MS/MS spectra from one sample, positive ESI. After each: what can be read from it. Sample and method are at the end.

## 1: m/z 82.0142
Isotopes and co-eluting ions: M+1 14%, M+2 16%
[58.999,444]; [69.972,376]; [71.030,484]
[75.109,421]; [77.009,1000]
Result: Unknown. Retention 21.4 min. CE 35.

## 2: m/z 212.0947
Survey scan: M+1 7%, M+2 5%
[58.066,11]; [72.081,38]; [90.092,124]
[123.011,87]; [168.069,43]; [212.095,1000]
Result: The ion is C7H18NO4S+. Likely class: Organic sulfonic acids and derivatives. (p = 1.00). Retention 21.4 min. CE 35.
Chance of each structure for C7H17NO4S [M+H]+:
- C[N+](C)(CCO)CCCS(=O)(=O)[O-]: 0.30
- something else: 0.70

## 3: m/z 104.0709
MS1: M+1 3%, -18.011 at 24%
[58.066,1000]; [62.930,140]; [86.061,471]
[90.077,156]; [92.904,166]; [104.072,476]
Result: The ion is C4H10NO2+. (p = 0.94). Retention 21.5 min. CE 35.
Chance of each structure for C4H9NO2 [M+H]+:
- 3-amino-1-hydroxybutan-2-one, CC(N)C(=O)CO: 0.05
- 2-(hydroxymethylamino)propanal, CC(C=O)NCO: 0.04
- Dimethylglycine, CN(C)CC(=O)O: 0.04
- something else: 0.87

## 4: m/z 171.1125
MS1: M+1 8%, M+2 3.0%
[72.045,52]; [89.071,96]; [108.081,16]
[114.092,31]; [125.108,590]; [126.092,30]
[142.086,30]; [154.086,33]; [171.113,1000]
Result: The ion is C8H15N2O2+. (p = 0.99). Retention 21.5 min. CE 35.

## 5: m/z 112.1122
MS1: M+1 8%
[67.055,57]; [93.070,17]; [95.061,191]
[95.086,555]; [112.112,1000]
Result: The ion is C7H14N+. (p = 1.00). Retention 21.6 min. CE 35.

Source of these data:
Organism: Homo sapiens
Instrument: Thermo Q Exactive Orbitrap
Preparation in this study: Cells rinsed in ice-cold ammonium acetate, extracted with 80% methanol, dried, resuspended in water/acetonitrile; ZIC-pHILIC HILIC column, Q-Exactive, polarity switching, MS1 resolution 70,000.
Treatment: IL-2 and IL-15 stimulation
Time: day 3
Material: primary NK cells from blood
Project: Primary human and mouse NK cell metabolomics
